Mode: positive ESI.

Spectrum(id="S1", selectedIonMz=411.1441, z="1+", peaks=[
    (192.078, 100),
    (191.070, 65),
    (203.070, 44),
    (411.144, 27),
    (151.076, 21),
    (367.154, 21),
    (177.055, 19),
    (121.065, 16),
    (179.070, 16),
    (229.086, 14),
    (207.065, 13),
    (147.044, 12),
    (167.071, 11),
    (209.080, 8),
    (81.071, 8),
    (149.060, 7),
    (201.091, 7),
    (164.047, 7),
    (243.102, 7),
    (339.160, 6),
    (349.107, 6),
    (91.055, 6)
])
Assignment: C23H23O7+; most likely C23H22O7 as [M+H]+. No structure assigned. Collision energy 27.5.
Assigned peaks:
411.144 C23H23O7+ (precursor)
339.160 C21H23O4+ (loss of C2O3)
243.102 C15H15O3+
229.086 C14H13O3+
209.080 C11H13O4+
207.065 C11H11O4+
203.070 C12H11O3+
201.091 C13H13O2+
192.078 C11H12O3+•
191.070 C11H11O3+
179.070 C10H11O3+
177.055 C10H9O3+
167.071 C9H11O3+
151.076 C9H11O2+
149.060 C9H9O2+
147.044 C9H7O2+
121.065 C8H9O+
91.055 C7H7+
81.071 C6H9+

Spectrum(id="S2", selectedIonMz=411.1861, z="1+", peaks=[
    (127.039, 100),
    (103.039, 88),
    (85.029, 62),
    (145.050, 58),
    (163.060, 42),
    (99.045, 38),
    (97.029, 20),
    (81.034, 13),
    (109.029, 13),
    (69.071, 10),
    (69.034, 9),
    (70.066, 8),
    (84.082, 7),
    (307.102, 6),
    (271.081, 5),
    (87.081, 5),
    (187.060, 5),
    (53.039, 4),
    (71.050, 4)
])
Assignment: C17H31O11+; most likely C17H30O11 as [M+H]+. No structure assigned. Class: Saccharolipids. Collision energy 27.5.
Assigned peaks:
307.102 C12H19O9+
187.060 C8H11O5+
163.060 C6H11O5+
145.050 C6H9O4+
127.039 C6H7O3+
109.029 C6H5O2+
103.039 C4H7O3+
99.045 C5H7O2+
97.029 C5H5O2+
87.081 C5H11O+
85.029 C4H5O2+
81.034 C5H5O+
71.050 C4H7O+
69.071 C5H9+
69.034 C4H5O+
53.039 C4H5+
Chance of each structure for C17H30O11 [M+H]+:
CC(O)CC(C)OC1OC(COC(=O)CC(C)(O)CC(=O)O)C(O)C(O)C1O (in silico), p=0.13
none of these, p=0.87

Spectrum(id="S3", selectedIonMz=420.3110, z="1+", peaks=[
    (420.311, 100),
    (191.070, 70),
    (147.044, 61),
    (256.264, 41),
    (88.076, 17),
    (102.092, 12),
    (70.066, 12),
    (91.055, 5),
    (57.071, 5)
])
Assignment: Tentative composition C25H42NO4+. Collision energy 27.5.
Assigned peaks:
420.311 C25H42NO4+ (precursor)
256.264 C16H34NO+
191.070 C11H11O3+
147.044 C9H7O2+
102.092 C5H12NO+
91.055 C7H7+
88.076 C4H10NO+
70.066 C4H8N+
57.071 C4H9+

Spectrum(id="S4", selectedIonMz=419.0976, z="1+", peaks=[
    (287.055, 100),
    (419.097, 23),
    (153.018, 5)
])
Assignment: The ion is C20H19O10+. Class: Flavonoids. Collision energy 27.5.
Assigned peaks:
419.097 C20H19O10+ (precursor)
287.055 C15H11O6+
153.018 C7H5O4+

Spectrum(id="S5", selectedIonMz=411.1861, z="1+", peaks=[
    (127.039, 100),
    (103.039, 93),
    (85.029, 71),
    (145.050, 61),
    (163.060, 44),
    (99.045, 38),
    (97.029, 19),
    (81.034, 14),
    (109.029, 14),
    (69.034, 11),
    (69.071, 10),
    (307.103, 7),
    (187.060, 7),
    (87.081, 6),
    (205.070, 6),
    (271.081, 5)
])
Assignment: C17H31O11+; most likely C17H30O11 as [M+H]+. No structure assigned. Class: Saccharolipids. Collision energy 27.5.
Assigned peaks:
307.103 C12H19O9+
205.070 C8H13O6+
187.060 C8H11O5+
163.060 C6H11O5+
145.050 C6H9O4+
127.039 C6H7O3+
109.029 C6H5O2+
103.039 C4H7O3+
99.045 C5H7O2+
97.029 C5H5O2+
87.081 C5H11O+
85.029 C4H5O2+
81.034 C5H5O+
69.071 C5H9+
69.034 C4H5O+
Chance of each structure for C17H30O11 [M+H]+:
CC(O)CC(C)OC1OC(COC(=O)CC(C)(O)CC(=O)O)C(O)C(O)C1O (in silico), p=0.13
none of these, p=0.87

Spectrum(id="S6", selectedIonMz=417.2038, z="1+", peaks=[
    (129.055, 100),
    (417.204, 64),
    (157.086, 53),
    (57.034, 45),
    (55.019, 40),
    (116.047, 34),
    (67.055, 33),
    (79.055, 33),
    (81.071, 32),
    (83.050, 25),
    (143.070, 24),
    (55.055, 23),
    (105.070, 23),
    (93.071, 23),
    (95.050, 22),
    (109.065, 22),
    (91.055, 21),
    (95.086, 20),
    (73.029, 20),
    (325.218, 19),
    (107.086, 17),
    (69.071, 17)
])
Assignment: C22H34KO5+; most likely C22H34O5 as [M+K]+. No structure assigned. Collision energy 27.5.
Assigned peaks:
417.204 C22H34KO5+ (precursor)
325.218 C22H29O2+ (loss of H5KO3)
157.086 C8H13O3+
143.070 C7H11O3+
129.055 C6H9O3+
109.065 C7H9O+
107.086 C8H11+
105.070 C8H9+
95.086 C7H11+
95.050 C6H7O+
93.071 C7H9+
91.055 C7H7+
83.050 C5H7O+
81.071 C6H9+
79.055 C6H7+
73.029 C3H5O2+
69.071 C5H9+
67.055 C5H7+
57.034 C3H5O+
55.055 C4H7+
55.019 C3H3O+

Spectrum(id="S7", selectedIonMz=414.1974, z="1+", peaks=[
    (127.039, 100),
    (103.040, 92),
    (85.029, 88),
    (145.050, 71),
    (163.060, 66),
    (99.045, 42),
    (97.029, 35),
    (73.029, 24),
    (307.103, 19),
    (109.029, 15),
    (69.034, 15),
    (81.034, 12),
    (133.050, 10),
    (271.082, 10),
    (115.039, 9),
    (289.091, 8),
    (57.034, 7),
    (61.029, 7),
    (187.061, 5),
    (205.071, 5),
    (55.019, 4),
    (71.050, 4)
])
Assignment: C16H32NO11+; most likely C16H28O11 as [M+NH4]+. No structure assigned. Collision energy 27.5.
Assigned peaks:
205.071 C8H13O6+
187.061 C8H11O5+
163.060 C6H11O5+
145.050 C6H9O4+
133.050 C5H9O4+
127.039 C6H7O3+
115.039 C5H7O3+
109.029 C6H5O2+
103.040 C4H7O3+
99.045 C5H7O2+
97.029 C5H5O2+
85.029 C4H5O2+
81.034 C5H5O+
73.029 C3H5O2+
71.050 C4H7O+
69.034 C4H5O+
61.029 C2H5O2+
57.034 C3H5O+
55.019 C3H3O+

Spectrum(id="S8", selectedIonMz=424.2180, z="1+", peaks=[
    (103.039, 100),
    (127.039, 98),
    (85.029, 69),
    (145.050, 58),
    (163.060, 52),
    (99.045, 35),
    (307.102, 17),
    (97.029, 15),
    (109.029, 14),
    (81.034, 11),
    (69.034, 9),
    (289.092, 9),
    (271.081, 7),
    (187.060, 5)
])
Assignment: C18H34NO10+; most likely C18H30O10 as [M+NH4]+. No structure assigned. Class: Saccharolipids. Collision energy 27.5.
Assigned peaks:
307.102 C12H19O9+
187.060 C8H11O5+
163.060 C6H11O5+
145.050 C6H9O4+
127.039 C6H7O3+
109.029 C6H5O2+
103.039 C4H7O3+
99.045 C5H7O2+
97.029 C5H5O2+
85.029 C4H5O2+
81.034 C5H5O+
69.034 C4H5O+
Chance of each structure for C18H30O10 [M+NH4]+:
CCC=CCCOC1OC(COC(=O)CC(C)(O)CC(=O)O)C(O)C(O)C1O (in silico), p=0.16
none of these, p=0.84

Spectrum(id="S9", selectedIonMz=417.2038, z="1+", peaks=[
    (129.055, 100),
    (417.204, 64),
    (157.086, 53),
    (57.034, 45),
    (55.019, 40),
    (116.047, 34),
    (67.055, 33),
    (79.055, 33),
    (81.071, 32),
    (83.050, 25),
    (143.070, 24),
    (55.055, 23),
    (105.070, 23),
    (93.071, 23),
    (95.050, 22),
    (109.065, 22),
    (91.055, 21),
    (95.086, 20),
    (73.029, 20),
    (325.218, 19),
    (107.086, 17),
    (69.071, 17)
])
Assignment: C22H34KO5+; most likely C22H34O5 as [M+K]+. No structure assigned. Collision energy 27.5.
Assigned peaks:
417.204 C22H34KO5+ (precursor)
325.218 C22H29O2+ (loss of H5KO3)
157.086 C8H13O3+
143.070 C7H11O3+
129.055 C6H9O3+
109.065 C7H9O+
107.086 C8H11+
105.070 C8H9+
95.086 C7H11+
95.050 C6H7O+
93.071 C7H9+
91.055 C7H7+
83.050 C5H7O+
81.071 C6H9+
79.055 C6H7+
73.029 C3H5O2+
69.071 C5H9+
67.055 C5H7+
57.034 C3H5O+
55.055 C4H7+
55.019 C3H3O+

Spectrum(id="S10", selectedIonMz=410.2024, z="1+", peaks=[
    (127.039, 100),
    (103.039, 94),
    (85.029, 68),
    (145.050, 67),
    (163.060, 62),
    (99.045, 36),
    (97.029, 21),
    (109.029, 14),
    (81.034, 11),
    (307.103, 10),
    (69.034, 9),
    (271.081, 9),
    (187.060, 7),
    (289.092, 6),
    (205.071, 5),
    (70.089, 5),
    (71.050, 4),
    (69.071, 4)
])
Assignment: C17H32NO10+; most likely C17H28O10 as [M+NH4]+. No structure assigned. Class: Saccharolipids. Collision energy 27.5.
Assigned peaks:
307.103 C12H19O9+
205.071 C8H13O6+
187.060 C8H11O5+
163.060 C6H11O5+
145.050 C6H9O4+
127.039 C6H7O3+
109.029 C6H5O2+
103.039 C4H7O3+
99.045 C5H7O2+
97.029 C5H5O2+
85.029 C4H5O2+
81.034 C5H5O+
71.050 C4H7O+
69.071 C5H9+
69.034 C4H5O+
Chance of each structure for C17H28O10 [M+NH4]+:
C=C(C)CCOC1OC(COC(=O)CC(C)(O)CC(=O)O)C(O)C(O)C1O (in silico), p=0.17
none of these, p=0.83

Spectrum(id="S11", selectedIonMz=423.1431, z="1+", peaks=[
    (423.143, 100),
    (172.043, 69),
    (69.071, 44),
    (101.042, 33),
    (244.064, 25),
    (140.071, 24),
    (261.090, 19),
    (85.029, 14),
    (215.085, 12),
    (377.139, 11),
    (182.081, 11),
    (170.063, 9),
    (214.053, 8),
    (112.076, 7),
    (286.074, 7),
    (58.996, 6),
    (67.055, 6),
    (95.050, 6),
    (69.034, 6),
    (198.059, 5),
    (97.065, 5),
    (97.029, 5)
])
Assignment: C16H27N2O9S+; most likely C16H26N2O9S as [M+H]+. No structure assigned. Collision energy 27.5.
Assigned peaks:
423.143 C16H27N2O9S+ (precursor)
377.139 C15H25N2O7S+ (loss of CH2O2)
286.074 C12H16NO5S+
261.090 C10H17N2O4S+
244.064 C10H14NO4S+
215.085 C9H15N2O2S+
214.053 C9H12NO3S+
198.059 C9H12NO2S+
182.081 C9H12NO3+
172.043 C7H10NO2S+
170.063 C8H12NOS+
140.071 C7H10NO2+
112.076 C6H10NO+
101.042 C5H9S+
97.065 C6H9O+
97.029 C5H5O2+
95.050 C6H7O+
85.029 C4H5O2+
69.071 C5H9+
69.034 C4H5O+
67.055 C5H7+
58.996 C2H3S+

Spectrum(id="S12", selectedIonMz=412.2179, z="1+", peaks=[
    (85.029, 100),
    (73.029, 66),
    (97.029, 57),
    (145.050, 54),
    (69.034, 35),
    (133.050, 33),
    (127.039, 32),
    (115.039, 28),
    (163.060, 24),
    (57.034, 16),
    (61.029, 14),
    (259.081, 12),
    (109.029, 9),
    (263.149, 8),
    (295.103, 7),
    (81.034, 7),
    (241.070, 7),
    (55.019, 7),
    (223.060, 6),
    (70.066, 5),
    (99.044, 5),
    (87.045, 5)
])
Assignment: The ion is C17H34NO10+. Class: Fatty Acyls. Collision energy 27.5.
Assigned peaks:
295.103 C11H19O9+
263.149 C12H23O6+
223.060 C11H11O5+
163.060 C6H11O5+
145.050 C6H9O4+
133.050 C5H9O4+
127.039 C6H7O3+
115.039 C5H7O3+
109.029 C6H5O2+
99.044 C5H7O2+
97.029 C5H5O2+
87.045 C4H7O2+
85.029 C4H5O2+
81.034 C5H5O+
73.029 C3H5O2+
69.034 C4H5O+
61.029 C2H5O2+
57.034 C3H5O+
55.019 C3H3O+

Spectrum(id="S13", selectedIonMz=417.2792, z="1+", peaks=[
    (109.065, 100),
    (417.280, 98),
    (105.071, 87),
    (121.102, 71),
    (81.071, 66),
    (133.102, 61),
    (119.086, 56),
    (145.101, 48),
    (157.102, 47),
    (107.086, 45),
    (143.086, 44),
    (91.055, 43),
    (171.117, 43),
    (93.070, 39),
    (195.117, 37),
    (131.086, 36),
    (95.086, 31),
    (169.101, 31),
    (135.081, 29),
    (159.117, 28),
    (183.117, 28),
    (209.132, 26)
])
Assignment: Tentative composition C29H37O2+. Collision energy 27.5.
Assigned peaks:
417.280 C29H37O2+ (precursor)
209.132 C16H17+
195.117 C15H15+
183.117 C14H15+
171.117 C13H15+
169.101 C13H13+
159.117 C12H15+
157.102 C12H13+
145.101 C11H13+
143.086 C11H11+
135.081 C9H11O+
133.102 C10H13+
131.086 C10H11+
121.102 C9H13+
119.086 C9H11+
109.065 C7H9O+
107.086 C8H11+
105.071 C8H9+
95.086 C7H11+
93.070 C7H9+
91.055 C7H7+
81.071 C6H9+

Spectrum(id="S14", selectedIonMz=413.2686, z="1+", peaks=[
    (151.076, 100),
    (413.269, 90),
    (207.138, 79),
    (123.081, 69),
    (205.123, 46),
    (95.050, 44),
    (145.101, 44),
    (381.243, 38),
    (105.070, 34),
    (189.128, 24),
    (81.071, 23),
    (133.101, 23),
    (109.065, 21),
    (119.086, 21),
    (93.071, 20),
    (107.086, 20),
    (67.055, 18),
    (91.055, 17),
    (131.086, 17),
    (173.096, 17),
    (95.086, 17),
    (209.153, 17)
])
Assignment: The ion is C26H37O4+. Collision energy 27.5.
Assigned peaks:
413.269 C26H37O4+ (precursor)
381.243 C25H33O3+ (loss of CH4O)
209.153 C13H21O2+
207.138 C13H19O2+
205.123 C13H17O2+
189.128 C13H17O+
173.096 C12H13O+
151.076 C9H11O2+
145.101 C11H13+
133.101 C10H13+
131.086 C10H11+
123.081 C8H11O+
119.086 C9H11+
109.065 C7H9O+
107.086 C8H11+
105.070 C8H9+
95.086 C7H11+
95.050 C6H7O+
93.071 C7H9+
91.055 C7H7+
81.071 C6H9+
67.055 C5H7+

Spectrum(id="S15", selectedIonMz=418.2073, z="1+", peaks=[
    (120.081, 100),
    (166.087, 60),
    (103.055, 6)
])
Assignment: Formula only (level 4): ion C19H32NO9+; adduct uncertain. Collision energy 27.5.
Assigned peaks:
166.087 C9H12NO2+
103.055 C8H7+

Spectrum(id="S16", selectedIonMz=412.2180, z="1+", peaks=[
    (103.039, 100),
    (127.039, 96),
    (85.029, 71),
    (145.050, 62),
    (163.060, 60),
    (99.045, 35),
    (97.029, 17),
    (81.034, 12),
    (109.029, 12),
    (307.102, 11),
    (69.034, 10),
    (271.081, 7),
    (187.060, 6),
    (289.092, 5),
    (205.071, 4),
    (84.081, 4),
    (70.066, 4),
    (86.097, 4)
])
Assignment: C17H34NO10+; most likely C17H30O10 as [M+NH4]+. No structure assigned. Class: Saccharolipids. Collision energy 27.5.
Assigned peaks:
205.071 C8H13O6+
187.060 C8H11O5+
163.060 C6H11O5+
145.050 C6H9O4+
127.039 C6H7O3+
109.029 C6H5O2+
103.039 C4H7O3+
99.045 C5H7O2+
97.029 C5H5O2+
85.029 C4H5O2+
81.034 C5H5O+
69.034 C4H5O+
Chance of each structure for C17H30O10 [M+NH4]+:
CCCC(C)OC1OC(COC(=O)CC(C)(O)CC(=O)O)C(O)C(O)C1O, p=0.24
CC(C)CCOC1OC(COC(=O)CC(C)(O)CC(=O)O)C(O)C(O)C1O (in silico), p=0.03
none of these, p=0.73

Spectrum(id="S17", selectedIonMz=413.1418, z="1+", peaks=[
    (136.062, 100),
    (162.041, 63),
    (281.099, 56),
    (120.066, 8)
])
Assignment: Putatively N6-Threonylcarbamoyladenosine (C15H20N6O8, [M+H]+): CC(O)C(NC(=O)Nc1ncnc2c1ncn2C1OC(CO)C(O)C1O)C(=O)O. Compound class: Purine nucleosides. Collision energy 27.5.
Assigned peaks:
281.099 C10H13N6O4+
162.041 C6H4N5O+
136.062 C5H6N5+ protonated adenine
120.066 C4H10NO3+

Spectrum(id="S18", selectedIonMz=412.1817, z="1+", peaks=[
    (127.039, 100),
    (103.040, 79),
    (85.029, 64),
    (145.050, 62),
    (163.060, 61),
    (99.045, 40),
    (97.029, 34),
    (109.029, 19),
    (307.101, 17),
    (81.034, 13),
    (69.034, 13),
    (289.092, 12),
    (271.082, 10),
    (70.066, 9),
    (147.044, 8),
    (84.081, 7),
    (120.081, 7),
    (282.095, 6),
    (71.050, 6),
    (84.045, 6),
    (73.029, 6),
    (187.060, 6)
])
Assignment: C16H30NO11+; most likely C16H26O11 as [M+NH4]+. No structure assigned. Collision energy 27.5.
Assigned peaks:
187.060 C8H11O5+
163.060 C6H11O5+
147.044 C9H7O2+
145.050 C6H9O4+
127.039 C6H7O3+
109.029 C6H5O2+
103.040 C4H7O3+
99.045 C5H7O2+
97.029 C5H5O2+
85.029 C4H5O2+
81.034 C5H5O+
73.029 C3H5O2+
71.050 C4H7O+
69.034 C4H5O+

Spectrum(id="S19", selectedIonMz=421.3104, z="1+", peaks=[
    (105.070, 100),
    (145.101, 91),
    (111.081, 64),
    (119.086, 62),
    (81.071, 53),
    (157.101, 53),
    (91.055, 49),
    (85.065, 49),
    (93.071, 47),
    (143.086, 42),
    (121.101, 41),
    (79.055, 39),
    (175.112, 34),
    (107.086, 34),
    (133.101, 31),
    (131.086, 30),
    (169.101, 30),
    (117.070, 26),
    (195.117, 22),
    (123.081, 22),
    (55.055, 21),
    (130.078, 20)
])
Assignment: Tentative composition C29H41O2+. Collision energy 27.5.
Assigned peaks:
195.117 C15H15+
175.112 C12H15O+
169.101 C13H13+
157.101 C12H13+
145.101 C11H13+
143.086 C11H11+
133.101 C10H13+
131.086 C10H11+
130.078 C10H10+•
123.081 C8H11O+
121.101 C9H13+
119.086 C9H11+
117.070 C9H9+
111.081 C7H11O+
107.086 C8H11+
105.070 C8H9+
93.071 C7H9+
91.055 C7H7+
85.065 C5H9O+
81.071 C6H9+
79.055 C6H7+
55.055 C4H7+

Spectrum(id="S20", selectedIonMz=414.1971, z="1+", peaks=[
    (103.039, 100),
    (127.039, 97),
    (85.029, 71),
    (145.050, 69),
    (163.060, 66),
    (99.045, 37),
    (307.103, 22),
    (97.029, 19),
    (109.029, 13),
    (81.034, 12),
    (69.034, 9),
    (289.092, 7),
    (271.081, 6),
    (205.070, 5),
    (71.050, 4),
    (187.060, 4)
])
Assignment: C16H32NO11+; most likely C16H28O11 as [M+NH4]+. No structure assigned. Collision energy 27.5.
Assigned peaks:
205.070 C8H13O6+
187.060 C8H11O5+
163.060 C6H11O5+
145.050 C6H9O4+
127.039 C6H7O3+
109.029 C6H5O2+
103.039 C4H7O3+
99.045 C5H7O2+
97.029 C5H5O2+
85.029 C4H5O2+
81.034 C5H5O+
71.050 C4H7O+
69.034 C4H5O+

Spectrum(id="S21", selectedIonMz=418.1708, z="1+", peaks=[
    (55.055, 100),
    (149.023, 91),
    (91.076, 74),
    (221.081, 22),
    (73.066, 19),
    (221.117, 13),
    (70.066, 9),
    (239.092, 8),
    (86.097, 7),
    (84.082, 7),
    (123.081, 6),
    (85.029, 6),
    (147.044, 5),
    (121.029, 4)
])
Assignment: C18H28NO10+; most likely C18H24O10 as [M+NH4]+. No structure assigned. Collision energy 27.5.
Assigned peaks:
239.092 C12H15O5+
221.081 C12H13O4+
149.023 C8H5O3+
147.044 C9H7O2+
123.081 C8H11O+
121.029 C7H5O2+
91.076 C4H11O2+
85.029 C4H5O2+
73.066 C4H9O+
55.055 C4H7+

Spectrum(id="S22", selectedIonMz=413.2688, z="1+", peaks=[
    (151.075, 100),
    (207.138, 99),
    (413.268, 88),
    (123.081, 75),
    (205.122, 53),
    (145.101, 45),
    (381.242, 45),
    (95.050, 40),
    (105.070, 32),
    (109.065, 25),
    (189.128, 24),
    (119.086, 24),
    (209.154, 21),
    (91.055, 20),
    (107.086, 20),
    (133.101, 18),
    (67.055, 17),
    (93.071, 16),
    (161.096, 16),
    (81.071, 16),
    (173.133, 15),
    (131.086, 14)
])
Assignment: The ion is C26H37O4+. Collision energy 27.5.
Assigned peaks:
413.268 C26H37O4+ (precursor)
381.242 C25H33O3+ (loss of CH4O)
209.154 C13H21O2+
207.138 C13H19O2+
205.122 C13H17O2+
189.128 C13H17O+
173.133 C13H17+
161.096 C11H13O+
151.075 C9H11O2+
145.101 C11H13+
133.101 C10H13+
131.086 C10H11+
123.081 C8H11O+
119.086 C9H11+
109.065 C7H9O+
107.086 C8H11+
105.070 C8H9+
95.050 C6H7O+
93.071 C7H9+
91.055 C7H7+
81.071 C6H9+
67.055 C5H7+

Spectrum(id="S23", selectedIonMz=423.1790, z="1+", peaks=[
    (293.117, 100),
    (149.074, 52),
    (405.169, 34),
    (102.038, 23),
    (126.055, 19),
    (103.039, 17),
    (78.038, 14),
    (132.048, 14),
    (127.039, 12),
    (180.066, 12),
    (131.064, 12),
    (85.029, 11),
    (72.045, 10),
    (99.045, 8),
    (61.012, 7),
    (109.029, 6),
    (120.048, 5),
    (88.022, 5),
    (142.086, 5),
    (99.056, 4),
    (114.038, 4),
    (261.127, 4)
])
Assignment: C17H31N2O8S+; most likely C17H30N2O8S as [M+H]+. No structure assigned. Collision energy 27.5.
Assigned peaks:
405.169 C17H29N2O7S+ (loss of H2O)
293.117 C11H21N2O5S+
261.127 C11H21N2O3S+
180.066 C9H10NO3+
149.074 C5H13N2OS+
142.086 C7H12NO2+
132.048 C5H10NOS+
131.064 C5H11N2S+
127.039 C6H7O3+
126.055 C6H8NO2+
120.048 C4H10NOS+
114.038 C5H8NS+
109.029 C6H5O2+
103.039 C4H7O3+
102.038 C4H8NS+
99.056 C4H7N2O+
99.045 C5H7O2+
88.022 C3H6NS+
85.029 C4H5O2+
78.038 C2H8NS+
72.045 C3H6NO+
61.012 C2H5S+
Chance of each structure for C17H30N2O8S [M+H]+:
CC(C)(CO)C(O)C(=O)NCCC(=O)NCCSC(=O)CC(O)CCC(=O)O, p=0.11
CC(O)(CC(=O)O)CC(=O)SCCNC(=O)CCNC(=O)C(O)C(C)(C)CO (in silico), p=0.05
none of these, p=0.84

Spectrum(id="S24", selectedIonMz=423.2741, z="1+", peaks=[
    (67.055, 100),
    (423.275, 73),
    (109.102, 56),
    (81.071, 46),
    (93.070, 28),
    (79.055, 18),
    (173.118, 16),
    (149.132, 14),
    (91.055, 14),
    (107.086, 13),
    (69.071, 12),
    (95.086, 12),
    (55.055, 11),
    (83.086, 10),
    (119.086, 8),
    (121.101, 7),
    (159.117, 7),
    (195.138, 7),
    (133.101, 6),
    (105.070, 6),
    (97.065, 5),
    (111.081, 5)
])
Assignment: The ion is C24H39O6+. Collision energy 27.5.
Assigned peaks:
423.275 C24H39O6+ (precursor)
195.138 C12H19O2+
173.118 C9H17O3+
159.117 C12H15+
149.132 C11H17+
133.101 C10H13+
121.101 C9H13+
119.086 C9H11+
111.081 C7H11O+
109.102 C8H13+
107.086 C8H11+
105.070 C8H9+
97.065 C6H9O+
95.086 C7H11+
93.070 C7H9+
91.055 C7H7+
83.086 C6H11+
81.071 C6H9+
79.055 C6H7+
69.071 C5H9+
67.055 C5H7+
55.055 C4H7+

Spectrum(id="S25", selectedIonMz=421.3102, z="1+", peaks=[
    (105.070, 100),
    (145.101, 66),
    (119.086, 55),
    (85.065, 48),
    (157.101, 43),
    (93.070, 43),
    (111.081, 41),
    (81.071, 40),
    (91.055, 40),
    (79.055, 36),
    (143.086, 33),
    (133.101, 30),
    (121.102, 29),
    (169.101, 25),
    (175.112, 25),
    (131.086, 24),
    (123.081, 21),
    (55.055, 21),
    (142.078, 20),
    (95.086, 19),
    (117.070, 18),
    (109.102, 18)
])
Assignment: Tentative composition C29H41O2+. Collision energy 27.5.
Assigned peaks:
175.112 C12H15O+
169.101 C13H13+
157.101 C12H13+
145.101 C11H13+
143.086 C11H11+
142.078 C11H10+•
133.101 C10H13+
131.086 C10H11+
123.081 C8H11O+
121.102 C9H13+
119.086 C9H11+
117.070 C9H9+
111.081 C7H11O+
109.102 C8H13+
105.070 C8H9+
95.086 C7H11+
93.070 C7H9+
91.055 C7H7+
85.065 C5H9O+
81.071 C6H9+
79.055 C6H7+
55.055 C4H7+

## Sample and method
Species named by the depositors: Begonia cucullata
Acquired on: Q Exactive
Study: Reference metabolome of Begonia cucullata, several tissues, redundant spectra removed
